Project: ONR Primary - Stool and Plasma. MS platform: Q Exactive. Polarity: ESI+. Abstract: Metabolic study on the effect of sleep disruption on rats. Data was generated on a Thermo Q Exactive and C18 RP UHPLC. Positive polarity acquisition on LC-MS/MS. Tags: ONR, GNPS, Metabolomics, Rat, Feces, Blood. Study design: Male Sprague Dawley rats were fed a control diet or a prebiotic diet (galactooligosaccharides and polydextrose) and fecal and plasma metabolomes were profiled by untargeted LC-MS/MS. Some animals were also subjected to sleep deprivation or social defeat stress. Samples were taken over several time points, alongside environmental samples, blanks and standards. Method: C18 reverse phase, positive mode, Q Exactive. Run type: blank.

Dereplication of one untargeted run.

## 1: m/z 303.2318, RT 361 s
81.070: 6 [C6H9+], 93.070: 7 [C7H9+], 95.086: 6 [C7H11+], 105.070: 5 [C8H9+], 107.086: 10 [C8H11+], 109.102: 6 [C8H13+], 119.086: 6 [C9H11+], 123.117: 5 [C9H15+], 135.117: 6 [C10H15+], 147.117: 6 [C11H15+], 153.091: 5 [C9H13O2+], 161.132: 12 [C12H17+], 163.112: 16 [C11H15O+], 171.117: 4 [C13H15+], 189.127: 8 [C13H17O+], 273.220: 4, 285.221: 9 [C20H29O+ loss of H2O], 303.232: 100 [C20H31O2+ precursor]
Call: Composition C20H31O2+; not identified further.

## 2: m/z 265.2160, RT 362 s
55.055: 14 [C4H7+], 67.055: 63 [C5H7+], 69.070: 14 [C5H9+], 71.086: 30 [C5H11+], 81.071: 100 [C6H9+], 93.070: 30 [C7H9+], 95.086: 91 [C7H11+], 99.081: 38 [C6H11O+], 107.086: 27 [C8H11+], 109.102: 40 [C8H13+], 121.102: 14 [C9H13+], 123.117: 30 [C9H15+], 133.101: 20 [C10H13+], 135.117: 19 [C10H15+], 137.132: 18 [C10H17+], 149.133: 16 [C11H17+], 165.091: 14 [C10H13O2+], 265.216: 54 [C17H29O2+ precursor]
Call: Composition C17H29O2+; not identified further. Likely class: Fatty Acyls.

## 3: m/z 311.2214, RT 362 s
55.055: 6 [C4H7+], 67.055: 12 [C5H7+], 71.086: 15 [C5H11+], 81.071: 13 [C6H9+], 83.086: 7 [C6H11+], 93.070: 7 [C7H9+], 95.086: 10 [C7H11+], 97.102: 7 [C7H13+], 99.081: 10 [C6H11O+], 107.086: 8 [C8H11+], 111.081: 6 [C7H11O+], 123.117: 5 [C9H15+], 125.096: 9 [C8H13O+], 139.112: 5 [C9H15O+], 141.128: 6 [C9H17O+], 275.201: 11 [C18H27O2+ loss of 2 H2O], 293.211: 100 [C18H29O3+ loss of H2O], 294.215: 10
Call: Composition C18H31O4+; not identified further.

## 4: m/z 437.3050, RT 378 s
71.086: 75 [C5H11+], 99.081: 53 [C6H11O+], 131.086: 20 [C10H11+], 145.101: 13 [C11H13+], 147.117: 14 [C11H15+], 165.128: 30 [C11H17O+], 169.101: 14 [C13H13+], 171.117: 39 [C13H15+], 211.148: 100 [C16H19+], 223.148: 17 [C17H19+], 253.195: 16 [C19H25+], 269.190: 14 [C19H25O+], 277.194: 27, 293.227: 22 [C22H29+], 299.200: 21, 323.201: 79 [C22H27O2+], 391.299: 22 [C28H39O+ loss of CH2O2], 437.304: 96 [C29H41O3+ precursor]
Call: Best ion formula, uncertain: C29H41O3+.

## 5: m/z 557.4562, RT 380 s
55.055: 14 [C4H7+], 67.055: 24 [C5H7+], 69.071: 20 [C5H9+], 81.070: 44 [C6H9+], 83.086: 16 [C6H11+], 93.070: 17 [C7H9+], 95.086: 41 [C7H11+], 97.102: 14 [C7H13+], 105.070: 22 [C8H9+], 109.102: 23 [C8H13+], 119.086: 31 [C9H11+], 123.117: 12 [C9H15+], 131.086: 15 [C10H11+], 133.101: 17 [C10H13+], 145.101: 16 [C11H13+], 161.132: 16 [C12H17+], 175.148: 17 [C13H19+], 557.456: 100 [C36H61O4+ precursor]
Call: Composition C36H61O4+; not identified further. Likely class: Fatty Acyls.

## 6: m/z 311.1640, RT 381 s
67.055: 4 [C5H7+], 71.086: 5 [C5H11+], 195.116: 9 [C15H15+], 208.087: 4, 222.104: 17 [C16H14O+•], 223.112: 51 [C16H15O+ loss of C4H8O2], 224.117: 4, 225.127: 14 [C16H17O+ loss of C4H6O2], 250.135: 5, 265.158: 95 [C19H21O+ loss of CH2O2], 266.162: 12, 267.174: 28 [C19H23O+ loss of CO2], 283.169: 100 [C19H23O2+ loss of CO], 284.172: 11, 293.211: 7, 311.164: 36 [C20H23O3+ precursor]
Call: Composition C20H23O3+; not identified further.

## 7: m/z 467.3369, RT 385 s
55.055: 13 [C4H7+], 67.055: 82 [C5H7+], 69.071: 16 [C5H9+], 81.070: 96 [C6H9+], 83.086: 21 [C6H11+], 93.070: 14 [C7H9+], 95.086: 100 [C7H11+], 97.102: 37 [C7H13+], 107.086: 19 [C8H11+], 109.102: 45 [C8H13+], 121.101: 14 [C9H13+], 123.117: 26 [C9H15+], 125.096: 34 [C8H13O+], 137.133: 23 [C10H17+], 173.133: 14 [C13H17+], 189.112: 20 [C9H17O4+], 279.232: 29 [C18H31O2+], 467.341: 18 [C27H47O6+ precursor]
Call: Composition C27H47O6+; not identified further. Likely class: Fatty Acyls.

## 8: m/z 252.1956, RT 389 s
80.050: 5 [C5H6N+], 81.070: 4 [C6H9+], 94.066: 5 [C6H8N+], 95.086: 8 [C7H11+], 136.112: 5 [C9H14N+], 150.128: 28 [C10H16N+], 155.086: 4, 164.143: 6 [C11H18N+ loss of C4H8O2], 171.117: 3 [C13H15+ loss of C2H11NO2], 183.118: 4, 196.133: 4 [C11H18NO2+ loss of C4H8], 197.132: 4, 206.190: 43 [C14H24N+ loss of CH2O2], 209.132: 4, 211.148: 4, 229.075: 26, 247.084: 14, 252.196: 100 [C15H26NO2+ precursor]
Call: Composition C15H26NO2+; not identified further.

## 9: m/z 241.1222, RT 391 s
91.055: 17 [C7H7+], 103.055: 3 [C8H7+], 105.070: 7 [C8H9+], 111.044: 15 [C6H7O2+], 115.055: 5 [C9H7+], 117.070: 46 [C9H9+], 129.070: 13 [C10H9+], 137.060: 4 [C8H9O2+], 141.070: 3 [C11H9+], 143.086: 7 [C11H11+ loss of C5H6O2], 166.078: 3, 173.133: 5, 181.101: 8 [C14H13+ loss of C2H4O2], 194.073: 5 [C14H10O+•], 209.096: 9 [C15H13O+ loss of CH4O], 210.104: 4, 226.099: 13 [C15H14O2+•], 241.122: 100 [C16H17O2+ precursor]
Call: Composition C16H17O2+; not identified further.

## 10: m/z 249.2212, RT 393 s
55.055: 14 [C4H7+], 67.055: 30 [C5H7+], 69.071: 40 [C5H9+], 79.055: 13 [C6H7+], 81.034: 35 [C5H5O+], 81.070: 41 [C6H9+], 93.070: 17 [C7H9+], 95.049: 26 [C6H7O+], 95.086: 27 [C7H11+], 107.086: 15 [C8H11+], 109.101: 23 [C8H13+], 133.101: 17 [C10H13+], 151.112: 33 [C10H15O+ loss of C7H14], 165.127: 18 [C11H17O+ loss of C6H12], 185.102: 14, 194.106: 21, 231.210: 13 [C17H27+ loss of H2O], 249.221: 100 [C17H29O+ precursor]
Call: Composition C17H29O+; not identified further.

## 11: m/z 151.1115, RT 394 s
53.039: 29 [C4H5+ loss of C6H10O], 67.055: 26 [C5H7+ loss of C5H8O], 69.070: 23 [C5H9+ loss of C5H6O], 79.055: 10 [C6H7+ loss of C4H8O], 81.034: 100 [C5H5O+ loss of C5H10], 81.070: 27 [C6H9+ loss of C4H6O], 83.050: 8 [C5H7O+ loss of C5H8], 91.055: 9 [C7H7+ loss of C3H8O], 93.070: 6 [C7H9+ loss of C3H6O], 95.050: 26 [C6H7O+ loss of C4H8], 95.086: 20 [C7H11+ loss of C3H4O], 105.070: 16 [C8H9+ loss of C2H6O], 107.085: 10 [C8H11+ loss of C2H4O], 109.065: 10 [C7H9O+ loss of C3H6], 109.101: 10 [C8H13+ loss of C2H2O], 123.081: 7 [C8H11O+ loss of C2H4], 133.101: 13 [C10H13+ loss of H2O], 151.112: 87 [C10H15O+ precursor]
Call: Composition C10H15O+; not identified further. Co-elutes with 10, which gives this ion as a fragment: possibly formed in the source.

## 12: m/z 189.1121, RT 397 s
55.055: 30 [C4H7+], 67.055: 8 [C5H7+], 69.071: 10 [C5H9+], 81.070: 13 [C6H9+], 83.086: 32 [C6H11+], 91.055: 10 [C7H7+ loss of C2H10O4], 97.102: 100 [C7H13+ loss of C2H4O4], 105.070: 9 [C8H9+ loss of CH8O4], 107.086: 24 [C8H11+ loss of CH6O4], 119.086: 12, 125.096: 99 [C8H13O+ loss of CH2O2 + H2O], 133.101: 17, 135.081: 12 [C9H11O+ loss of 3 H2O], 147.117: 11, 149.024: 10, 161.133: 6, 171.102: 9 [C9H15O3+ loss of H2O], 189.112: 48 [C9H17O4+ precursor]
Call: Composition C9H17O4+; not identified further. Likely class: Fatty Acyls.

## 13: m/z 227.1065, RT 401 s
50.974: 6, 67.055: 7 [C5H7+], 69.070: 7 [C5H9+], 81.070: 10 [C6H9+], 90.977: 10, 91.055: 21 [C7H7+], 93.070: 9 [C7H9+], 97.101: 15, 107.086: 9 [C8H11+], 117.070: 36 [C9H9+], 121.065: 30 [C8H9O+], 123.044: 8 [C7H7O2+], 125.096: 19, 143.086: 12 [C11H11+ loss of C4H4O2], 149.060: 36 [C9H9O2+ loss of C6H6], 167.086: 11 [C13H11+ loss of C2H4O2], 189.112: 10, 227.106: 100 [C15H15O2+ precursor]
Call: Composition C15H15O2+; not identified further.

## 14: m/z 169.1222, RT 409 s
55.055: 12 [C4H7+], 57.071: 16 [C4H9+], 67.055: 14 [C5H7+], 68.998: 12 [C3HO2+], 69.070: 6 [C5H9+], 71.013: 62 [C3H3O2+ loss of C7H14], 81.070: 22 [C6H9+ loss of C4H8O2], 83.086: 9 [C6H11+ loss of C4H6O2], 95.050: 5 [C6H7O+ loss of C4H10O], 95.086: 7 [C7H11+ loss of C3H6O2], 99.044: 17 [C5H7O2+ loss of C5H10], 107.086: 4 [C8H11+ loss of C2H6O2], 109.065: 6 [C7H9O+ loss of C3H8O], 109.101: 7 [C8H13+ loss of C2H4O2], 113.060: 35 [C6H9O2+ loss of C4H8], 123.080: 5 [C8H11O+ loss of C2H6O], 127.075: 9 [C7H11O2+ loss of C3H6], 169.122: 100 [C10H17O2+ precursor]
Call: Ion C10H17O2+, likely [M+H]+ of C10H16O2; structure open.

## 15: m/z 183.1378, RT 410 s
55.055: 13 [C4H7+], 57.071: 16 [C4H9+], 67.055: 7 [C5H7+], 68.998: 7 [C3HO2+], 69.071: 11 [C5H9+], 71.013: 62 [C3H3O2+], 71.086: 4 [C5H11+], 81.034: 5 [C5H5O+], 81.070: 17 [C6H9+], 95.086: 11 [C7H11+ loss of C4H8O2], 97.102: 4 [C7H13+ loss of C4H6O2], 99.044: 15 [C5H7O2+ loss of C6H12], 113.060: 25 [C6H9O2+ loss of C5H10], 113.964: 5, 118.967: 10, 127.075: 12 [C7H11O2+ loss of C4H8], 131.974: 4, 183.138: 100 [C11H19O2+ precursor]
Call: Ion C11H19O2+, likely [M+H]+ of C11H18O2; structure open.
Ranked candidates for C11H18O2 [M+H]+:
2-hexyl-2,3-dihydropyran-4-one, CCCCCCC1CC(=O)C=CO1: 0.18
4-hexyl-3-hydroxycyclopent-2-en-1-one, CCCCCCC1CC(=O)C=C1O: 0.04
3-methyl-2-pentyl-2,3-dihydropyran-4-one, CCCCCC1OC=CC(=O)C1C: 0.04
2-methyl-2-pentyl-3H-pyran-4-one, CCCCCC1(C)CC(=O)C=CO1: 0.04
something else: 0.70

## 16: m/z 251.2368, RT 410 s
55.055: 12 [C4H7+], 57.034: 30 [C3H5O+], 57.071: 36 [C4H9+], 67.055: 35 [C5H7+], 69.070: 22 [C5H9+], 71.086: 33 [C5H11+], 81.070: 65 [C6H9+], 83.086: 14 [C6H11+], 93.070: 10 [C7H9+], 95.086: 100 [C7H11+], 97.102: 12 [C7H13+], 109.102: 39 [C8H13+], 121.102: 20 [C9H13+], 141.127: 11 [C9H17O+], 151.148: 10 [C11H19+], 169.159: 92 [C11H21O+ loss of C6H10], 229.075: 10, 251.237: 82 [C17H31O+ precursor]
Call: Composition C17H31O+; not identified further. Likely class: Organooxygen compounds.

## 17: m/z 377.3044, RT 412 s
71.086: 45 [C5H11+], 81.070: 11 [C6H9+], 97.102: 14 [C7H13+], 99.081: 30 [C6H11O+], 105.070: 9 [C8H9+], 107.086: 13 [C8H11+], 109.101: 9 [C8H13+], 125.096: 13 [C8H13O+], 133.101: 9 [C10H13+], 165.127: 16 [C11H17O+], 221.190: 12 [C15H25O+], 237.148: 15 [C14H21O3+], 261.221: 27 [C18H29O+], 293.212: 16 [C18H29O3+ loss of C6H12], 336.192: 10, 354.202: 19, 359.293: 26, 377.306: 100 [C24H41O3+ precursor]
Call: Composition C24H41O3+; not identified further.

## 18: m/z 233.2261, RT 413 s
57.071: 18 [C4H9+], 67.055: 33 [C5H7+], 69.071: 9 [C5H9+], 79.055: 20 [C6H7+], 81.070: 50 [C6H9+], 83.086: 13 [C6H11+], 93.070: 32 [C7H9+], 95.086: 50 [C7H11+], 107.086: 27 [C8H11+], 109.102: 21 [C8H13+], 121.101: 100 [C9H13+], 123.117: 10 [C9H15+], 135.117: 81 [C10H15+ loss of C7H14], 137.132: 16 [C10H17+ loss of C7H12], 149.132: 30 [C11H17+ loss of C6H12], 151.148: 15 [C11H19+ loss of C6H10], 163.148: 11 [C12H19+ loss of C5H10], 233.226: 83 [C17H29+ precursor]
Call: Composition C17H29+; not identified further.

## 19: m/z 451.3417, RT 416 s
55.055: 9 [C4H7+], 67.055: 90 [C5H7+], 69.071: 13 [C5H9+], 79.055: 10 [C6H7+], 81.070: 100 [C6H9+], 83.086: 14 [C6H11+], 93.070: 11 [C7H9+], 95.086: 82 [C7H11+], 99.081: 9 [C6H11O+], 107.086: 10 [C8H11+], 109.101: 74 [C8H13+], 121.101: 12 [C9H13+], 123.117: 20 [C9H15+], 135.117: 11 [C10H15+], 137.132: 19 [C10H17+], 173.117: 12 [C9H17O3+], 173.131: 9, 279.231: 26
Call: Composition C27H47O5+; not identified further.

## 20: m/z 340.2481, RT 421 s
55.055: 6 [C4H7+], 69.071: 6 [C5H9+], 71.086: 5 [C5H11+], 79.055: 10 [C6H7+], 81.070: 7 [C6H9+], 83.050: 13 [C5H7O+], 83.086: 4 [C6H11+], 93.070: 11 [C7H9+], 95.086: 7 [C7H11+], 99.080: 5 [C6H11O+], 100.112: 29 [C6H14N+], 139.112: 100 [C9H15O+], 142.123: 5 [C8H16NO+], 340.246: 24 [C19H34NO4+ precursor]
Call: Composition C19H34NO4+; not identified further.
